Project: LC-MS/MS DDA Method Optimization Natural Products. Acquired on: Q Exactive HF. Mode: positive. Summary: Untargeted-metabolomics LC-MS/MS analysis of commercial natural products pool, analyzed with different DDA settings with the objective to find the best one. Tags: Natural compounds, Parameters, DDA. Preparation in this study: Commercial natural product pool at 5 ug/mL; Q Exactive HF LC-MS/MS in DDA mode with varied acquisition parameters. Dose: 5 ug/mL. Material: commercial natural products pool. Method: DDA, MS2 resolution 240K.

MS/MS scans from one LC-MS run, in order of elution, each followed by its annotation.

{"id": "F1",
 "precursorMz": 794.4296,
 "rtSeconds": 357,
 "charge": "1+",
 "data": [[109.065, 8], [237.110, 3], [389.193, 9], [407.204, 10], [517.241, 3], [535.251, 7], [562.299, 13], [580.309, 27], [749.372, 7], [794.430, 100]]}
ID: Fragment formulas: 580.309 C28H47NNaO10+, 562.299 C28H45NNaO9+. C39H65NNaO14+; most likely C39H65NO14 as [M+Na]+. No structure assigned. Likely class: Organooxygen compounds. Estimated probability 0.98.
Structure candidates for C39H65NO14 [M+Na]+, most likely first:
Leucomycin A5, CCCC(=O)OC1C(C)OC(OC2C(C)OC(OC3C(CC=O)CC(C)C(O)C=CC=CCC(C)OC(=O)CC(O)C3OC)C(O)C2N(C)C)CC1(C)O: 47%
CCCC(=O)OC1(C)CC(OC2C(C)OC(OC3C(CC=O)CC(C)C(O)C=CC=CCC(C)OC(=O)CC(O)C3OC)C(O)C2N(C)C)OC(C)C1O: 3%
COC1C(O)CC(=O)OC(C)CC=CC=CC(O)C(C)CC(CC=O)C1OC1OC(C)C(OC2CC(C)(O)C(OC(=O)C(C)C)C(C)O2)C(N(C)C)C1O (in silico): 3%
not listed: 47%

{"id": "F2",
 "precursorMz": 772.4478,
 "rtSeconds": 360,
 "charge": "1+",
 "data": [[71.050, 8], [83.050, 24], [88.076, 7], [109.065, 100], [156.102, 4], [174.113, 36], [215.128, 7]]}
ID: Fragment formulas: 174.113 C8H16NO3+, 109.065 C7H9O+, 83.050 C5H7O+, 71.050 C4H7O+. Level 3: related to the [M+H]+ ion of Turimycin H-5, COC1C(O)CC(=O)OC(C)CC=CC=CC(O)C(C)CC(CC=O)C1OC1OC(C)C(OC2CC(C)(O)C(OC(=O)CC(C)C)C(C)O2)C(N(C)C)C1O, with -CH2 (-14.0157 Da). That gives C39H65NO14 ([M+H]+). Reads as one CH2 fewer (demethylated form or lower homolog).

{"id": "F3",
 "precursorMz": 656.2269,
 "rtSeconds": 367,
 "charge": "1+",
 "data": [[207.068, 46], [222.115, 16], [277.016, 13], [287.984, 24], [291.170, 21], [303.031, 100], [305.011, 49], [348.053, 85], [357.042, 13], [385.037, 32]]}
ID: Unassigned.

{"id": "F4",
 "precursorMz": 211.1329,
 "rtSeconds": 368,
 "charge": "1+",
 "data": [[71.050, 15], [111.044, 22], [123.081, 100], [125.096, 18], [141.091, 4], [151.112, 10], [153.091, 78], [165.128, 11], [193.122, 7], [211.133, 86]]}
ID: Fragment formulas: 153.091 C9H13O2+, 125.096 C8H13O+, 123.081 C8H11O+, 111.044 C6H7O2+. The ion is C12H19O3+. Estimated probability 1.00.

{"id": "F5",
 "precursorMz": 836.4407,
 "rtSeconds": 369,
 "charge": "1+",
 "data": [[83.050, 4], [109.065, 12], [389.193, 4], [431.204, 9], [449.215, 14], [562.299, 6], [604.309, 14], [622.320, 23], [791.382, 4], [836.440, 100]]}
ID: Fragment formulas: 622.320 C30H49NNaO11+, 604.309 C30H47NNaO10+, 449.215 C22H34NaO8+. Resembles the [M+Na]+ spectrum of josamycin (COC1C(OC(C)=O)CC(=O)OC(C)CC=CC=CC(O)C(C)CC(CC=O)C1OC1OC(C)C(OC2CC(C)(O)C(OC(=O)CC(C)C)C(C)O2)C(N(C)C)C1O, m/z 850.4559); the precursor differs by -CH2. So [M+Na]+ of C41H67NO15. Reads as one CH2 fewer (demethylated form or lower homolog).

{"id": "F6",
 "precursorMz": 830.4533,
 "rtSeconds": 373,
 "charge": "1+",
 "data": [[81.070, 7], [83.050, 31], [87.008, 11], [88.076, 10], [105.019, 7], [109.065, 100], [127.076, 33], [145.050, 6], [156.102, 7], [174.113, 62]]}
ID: Main product ions: 174.113 C8H16NO3+, 127.076 C7H11O2+, 109.065 C7H9O+. The ion is C41H68NO16+. Estimated probability 1.00.

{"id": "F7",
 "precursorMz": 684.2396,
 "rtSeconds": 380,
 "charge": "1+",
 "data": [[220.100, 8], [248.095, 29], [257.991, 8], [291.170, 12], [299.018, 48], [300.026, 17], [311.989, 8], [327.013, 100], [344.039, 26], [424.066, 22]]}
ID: C33H43BrN5O6+; most likely C33H42BrN5O6 as [M+H]+. No structure assigned. Likely class: Ergoline and derivatives. Estimated probability 0.92.

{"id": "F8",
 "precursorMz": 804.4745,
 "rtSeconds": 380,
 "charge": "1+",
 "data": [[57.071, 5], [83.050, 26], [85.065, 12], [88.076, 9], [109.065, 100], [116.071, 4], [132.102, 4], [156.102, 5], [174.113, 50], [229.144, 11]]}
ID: Assigned ions: 174.113 C8H16NO3+, 109.065 C7H9O+. The ion is C40H70NO15+. Estimated probability 0.99.

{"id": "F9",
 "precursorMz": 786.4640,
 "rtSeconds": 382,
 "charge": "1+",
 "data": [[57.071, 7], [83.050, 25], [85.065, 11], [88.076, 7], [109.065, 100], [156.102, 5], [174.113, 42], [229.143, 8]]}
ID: Peaks explained: 174.113 C8H16NO3+, 109.065 C7H9O+. C40H67NO14, seen as [M+H]+. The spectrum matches Turimycin H-5, COC1C(O)CC(=O)OC(C)CC=CC=CC(O)C(C)CC(CC=O)C1OC1OC(C)C(OC2CC(C)(O)C(OC(=O)CC(C)C)C(C)O2)C(N(C)C)C1O (MSI level 2). (Organooxygen compounds)

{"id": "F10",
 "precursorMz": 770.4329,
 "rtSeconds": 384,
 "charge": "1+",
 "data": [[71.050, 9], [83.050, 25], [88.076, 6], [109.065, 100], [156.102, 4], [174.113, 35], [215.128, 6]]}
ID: Main product ions: 215.128 C11H19O4+, 174.113 C8H16NO3+, 109.065 C7H9O+, 88.076 C4H10NO+, 83.050 C5H7O+, 71.050 C4H7O+. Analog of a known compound (COC1C(O)CC(=O)OC(C)C=CC=CCC(=O)C(C)CC(CC=O)C1OC1OC(C)C(OC2CC(C)(O)C(OC(=O)CC(C)C)C(C)O2)C(N(C)C)C1O); mass difference -14.0157, -CH2. Likely C39H63NO14, observed as [M+H]+. Suggests one CH2 fewer (demethylated form or lower homolog).

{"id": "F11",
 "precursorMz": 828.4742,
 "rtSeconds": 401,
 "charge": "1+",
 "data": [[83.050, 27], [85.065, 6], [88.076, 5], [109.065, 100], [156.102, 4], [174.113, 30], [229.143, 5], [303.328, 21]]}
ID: Fragment formulas: 229.143 C12H21O4+, 174.113 C8H16NO3+, 109.065 C7H9O+, 88.076 C4H10NO+, 85.065 C5H9O+, 83.050 C5H7O+. Tentative: josamycin (C42H69NO15, [M+H]+), COC1C(OC(C)=O)CC(=O)OC(C)CC=CC=CC(O)C(C)CC(CC=O)C1OC1OC(C)C(OC2CC(C)(O)C(OC(=O)CC(C)C)C(C)O2)C(N(C)C)C1O, or a close isomer. Class: Organic oxygen compounds > Organooxygen compounds.

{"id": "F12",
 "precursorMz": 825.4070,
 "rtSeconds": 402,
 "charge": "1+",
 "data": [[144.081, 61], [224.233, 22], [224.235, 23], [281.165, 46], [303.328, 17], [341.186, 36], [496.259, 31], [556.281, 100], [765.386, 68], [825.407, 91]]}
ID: Peaks explained: 765.386 C44H53N4O8+, 556.281 C33H38N3O5+, 144.081 C10H10N+. C46H57N4O10+; most likely C46H56N4O10 as [M+H]+. No structure assigned. Estimated probability 0.97.
Structure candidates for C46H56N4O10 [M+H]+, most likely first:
CCC(=O)CC1CN(C=O)CCc2c([nH]c3ccccc23)C(C(=O)OC)(c2cc3c(cc2OC)N(C)C2C(O)(C(=O)OC)C(OC(C)=O)C4(CC)C=CCN5CCC32C54)C1: 30%
CCC12C[N+]3([O-])CCc4c([nH]c5ccccc45)C(OC(C)=O)(c4cc5c(cc4OC)N(C)C4C(O)(C(=O)OC)C(OC(C)=O)C6(CC)C=CCN7CCC54C76)CC(C3)C1O2: 9%
Vincristine, CCC1(O)CC2CN(CCc3c([nH]c4ccccc34)C(C(=O)OC)(c3cc4c(cc3OC)N(C=O)C3C(O)(C(=O)OC)C(OC(C)=O)C5(CC)C=CCN6CCC43C65)C2)C1: 8%
CCC1(O)CC2CN(CCc3c([nH]c4ccccc34)C(C(=O)OC)(c3cc4c(cc3OC)N(C)C3C(O)(C(=O)OC)C(OC(C)=O)C5(CC)C=CCN6CCC43C65)C2=O)C1: 3%
not listed: 50%

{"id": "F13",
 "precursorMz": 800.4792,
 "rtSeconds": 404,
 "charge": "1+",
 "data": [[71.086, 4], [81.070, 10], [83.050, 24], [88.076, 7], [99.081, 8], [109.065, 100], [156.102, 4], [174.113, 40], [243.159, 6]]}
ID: Assigned ions: 174.113 C8H16NO3+, 109.065 C7H9O+, 83.050 C5H7O+, 81.070 C6H9+. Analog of Turimycin H-5 (COC1C(O)CC(=O)OC(C)CC=CC=CC(O)C(C)CC(CC=O)C1OC1OC(C)C(OC2CC(C)(O)C(OC(=O)CC(C)C)C(C)O2)C(N(C)C)C1O); mass difference +14.0157, +CH2. Likely C41H69NO14, observed as [M+H]+. Most simply one more CH2 (methylated form or homolog), position undetermined.

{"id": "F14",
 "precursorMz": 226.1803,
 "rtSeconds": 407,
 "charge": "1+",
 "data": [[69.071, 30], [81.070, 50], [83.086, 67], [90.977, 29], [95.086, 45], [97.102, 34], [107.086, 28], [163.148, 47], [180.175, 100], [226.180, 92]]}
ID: Fragments: 180.175 C12H22N+, 83.086 C6H11+, 81.070 C6H9+. The ion is C13H24NO2+. Estimated probability 1.00.
Structure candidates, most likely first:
13-amino-13-oxotridecanoic acid, NC(=O)CCCCCCCCCCCC(=O)O as [M+H-H2O]+ (in silico): 9%
azacyclotetradecane-2,14-dione, O=C1CCCCCCCCCCCC(=O)N1 as [M+H]+: 3%
12-(methylamino)-12-oxododecanoic acid, CNC(=O)CCCCCCCCCCC(=O)O as [M+H-H2O]+: 3%
not listed: 85%

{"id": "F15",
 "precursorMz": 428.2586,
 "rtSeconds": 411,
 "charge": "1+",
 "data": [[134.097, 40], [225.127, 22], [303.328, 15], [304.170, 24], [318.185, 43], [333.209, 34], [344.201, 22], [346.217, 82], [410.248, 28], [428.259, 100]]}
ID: Fragment formulas: 410.248 C29H32NO+, 346.217 C24H28NO+, 318.185 C22H24NO+, 134.097 C9H12N+. The ion is C29H34NO2+. Likely class: Steroids and steroid derivatives. Estimated probability 0.92.

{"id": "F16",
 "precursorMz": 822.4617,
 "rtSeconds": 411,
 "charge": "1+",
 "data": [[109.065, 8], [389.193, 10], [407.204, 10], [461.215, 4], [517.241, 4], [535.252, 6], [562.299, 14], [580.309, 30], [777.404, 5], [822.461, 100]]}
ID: Fragments: 580.309 C28H47NNaO10+, 562.299 C28H45NNaO9+, 407.204 C20H32NaO7+. C41H69NNaO14+; most likely C41H69NO14 as [M+Na]+. No structure assigned. Estimated probability 0.98.
Structure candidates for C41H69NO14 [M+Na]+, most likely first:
Leucomycin A13, CCCCCC(=O)OC1C(C)OC(OC2C(C)OC(OC3C(CC=O)CC(C)C(O)C=CC=CCC(C)OC(=O)CC(O)C3OC)C(O)C2N(C)C)CC1(C)O: 43%
COC1C(O)CC(=O)OC(C)CC=CC=CC(O)C(C)CC(CC=O)C1OC1OC(C)C(OC2CC(C)(O)C(OC(=O)CCC(C)C)C(C)O2)C(N(C)C)C1O: 7%
CCCCCC(=O)OC1(C)CC(OC2C(C)OC(OC3C(CC=O)CC(C)C(O)C=CC=CCC(C)OC(=O)CC(O)C3OC)C(O)C2N(C)C)OC(C)C1O: 5%
not listed: 45%

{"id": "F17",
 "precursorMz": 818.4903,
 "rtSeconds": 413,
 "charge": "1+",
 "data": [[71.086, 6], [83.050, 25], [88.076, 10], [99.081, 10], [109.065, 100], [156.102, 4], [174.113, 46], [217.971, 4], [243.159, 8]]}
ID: Assigned ions: 174.113 C8H16NO3+, 109.065 C7H9O+, 83.050 C5H7O+. The ion is C41H72NO15+. Likely class: Carboxylic acids and derivatives. Estimated probability 0.98.

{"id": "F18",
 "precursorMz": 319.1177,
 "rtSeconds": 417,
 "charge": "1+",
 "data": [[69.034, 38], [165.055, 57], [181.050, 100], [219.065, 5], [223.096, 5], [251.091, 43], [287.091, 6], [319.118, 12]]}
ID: Peaks explained: 287.091 C16H15O5+, 251.091 C13H15O5+, 223.096 C12H15O4+, 181.050 C9H9O4+, 165.055 C9H9O3+, 69.034 C4H5O+. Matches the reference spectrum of Dechlorogriseofulvin. Formula C17H18O6, ion [M+H]+, structure COC1=CC(=O)CC(C)C12Oc1cc(OC)cc(OC)c1C2=O. Compound class: Benzofurans.

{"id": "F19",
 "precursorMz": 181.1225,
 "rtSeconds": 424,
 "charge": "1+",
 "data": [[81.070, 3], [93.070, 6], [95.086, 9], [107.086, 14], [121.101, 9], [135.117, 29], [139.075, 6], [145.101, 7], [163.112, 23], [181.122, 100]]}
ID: Fragment formulas: 163.112 C11H15O+, 135.117 C10H15+, 107.086 C8H11+. C11H16O2, seen as [M+H]+. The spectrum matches Dihydroactinidiolide, CC1(C)CCCC2(C)OC(=O)C=C12 (MSI level 2). (Organoheterocyclic compounds > Benzofurans)

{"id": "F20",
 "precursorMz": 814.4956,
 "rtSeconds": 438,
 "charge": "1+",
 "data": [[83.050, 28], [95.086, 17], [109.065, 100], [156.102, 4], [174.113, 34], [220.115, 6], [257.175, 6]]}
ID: Assigned ions: 174.113 C8H16NO3+, 109.065 C7H9O+, 83.050 C5H7O+. Level 3: related to the [M+H]+ ion of Turimycin H-5, COC1C(O)CC(=O)OC(C)CC=CC=CC(O)C(C)CC(CC=O)C1OC1OC(C)C(OC2CC(C)(O)C(OC(=O)CC(C)C)C(C)O2)C(N(C)C)C1O, with +C2H4 (+28.0313 Da). So [M+H]+ of C42H71NO14. The formula is firmer than the structure.

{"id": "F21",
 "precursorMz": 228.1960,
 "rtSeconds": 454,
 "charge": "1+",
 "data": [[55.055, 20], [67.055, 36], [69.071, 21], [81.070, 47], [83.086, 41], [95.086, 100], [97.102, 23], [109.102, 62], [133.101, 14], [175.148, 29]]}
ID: Main product ions: 109.102 C8H13+, 95.086 C7H11+, 83.086 C6H11+, 81.070 C6H9+. The ion is C13H26NO2+. Likely class: Fatty Acyls. Estimated probability 1.00.

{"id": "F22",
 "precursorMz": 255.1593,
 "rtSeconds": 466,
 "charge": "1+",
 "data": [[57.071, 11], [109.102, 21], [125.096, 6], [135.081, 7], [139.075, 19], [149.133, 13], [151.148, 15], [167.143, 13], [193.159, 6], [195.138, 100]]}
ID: Assigned ions: 195.138 C12H19O2+, 139.075 C8H11O2+, 109.102 C8H13+. The ion is C14H23O4+. Estimated probability 0.99.

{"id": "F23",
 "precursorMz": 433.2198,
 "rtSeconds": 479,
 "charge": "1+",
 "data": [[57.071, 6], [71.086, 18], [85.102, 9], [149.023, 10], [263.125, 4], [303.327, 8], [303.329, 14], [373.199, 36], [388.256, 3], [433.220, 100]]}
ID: Main product ions: 373.199 C20H30NaO5+, 149.023 C8H5O3+, 71.086 C5H11+. The ion is C22H34NaO7+. Estimated probability 0.91.

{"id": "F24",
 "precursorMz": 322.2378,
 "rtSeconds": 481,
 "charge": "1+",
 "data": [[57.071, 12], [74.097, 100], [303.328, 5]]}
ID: The ion is C19H32NO3+. Estimated probability 0.95.

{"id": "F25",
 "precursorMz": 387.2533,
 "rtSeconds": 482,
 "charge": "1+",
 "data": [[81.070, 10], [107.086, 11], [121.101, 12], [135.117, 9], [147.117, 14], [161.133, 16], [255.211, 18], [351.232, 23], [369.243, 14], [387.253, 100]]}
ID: Losses: H2O (water) to 369.243, H4O2 (two waters) to 351.232. C24H34O4, seen as [M+H]+. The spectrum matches Bufalin, c1oc(=O)ccc1C1CCC2(O)C3CCC4CC(O)CCC4(C)C3CCC12C (MSI level 2). A positional isomer or stereoisomer could give the same spectrum. (Lipids and lipid-like molecules / Steroids and steroid derivatives)

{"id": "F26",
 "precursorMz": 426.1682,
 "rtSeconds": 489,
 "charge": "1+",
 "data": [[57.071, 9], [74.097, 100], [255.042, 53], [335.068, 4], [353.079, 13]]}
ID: Unknown.

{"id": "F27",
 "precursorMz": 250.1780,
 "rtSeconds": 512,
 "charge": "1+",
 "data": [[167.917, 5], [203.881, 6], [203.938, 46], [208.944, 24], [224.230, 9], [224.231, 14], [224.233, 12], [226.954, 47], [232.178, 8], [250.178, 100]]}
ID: Unknown.

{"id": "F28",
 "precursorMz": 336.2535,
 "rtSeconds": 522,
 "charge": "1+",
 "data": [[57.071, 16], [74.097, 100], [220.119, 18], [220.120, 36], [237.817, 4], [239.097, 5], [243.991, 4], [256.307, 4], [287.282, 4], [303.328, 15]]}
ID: Assigned ions: 74.097 C4H12N+, 57.071 C4H9+. The ion is C20H34NO3+. Estimated probability 0.96.

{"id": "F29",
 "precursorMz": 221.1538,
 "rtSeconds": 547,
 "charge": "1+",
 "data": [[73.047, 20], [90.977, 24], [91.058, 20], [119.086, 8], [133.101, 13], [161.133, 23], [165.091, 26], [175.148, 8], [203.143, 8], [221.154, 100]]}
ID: Fragment formulas: 165.091 C10H13O2+, 161.133 C12H17+. The ion is C14H21O2+. Estimated probability 1.00.

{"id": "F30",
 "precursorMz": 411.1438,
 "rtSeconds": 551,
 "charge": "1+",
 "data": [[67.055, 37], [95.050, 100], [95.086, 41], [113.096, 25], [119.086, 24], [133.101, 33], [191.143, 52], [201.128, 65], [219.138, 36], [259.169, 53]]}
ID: The ion is C23H23O7+. This ion alone may not settle the call. Estimated probability 0.94.
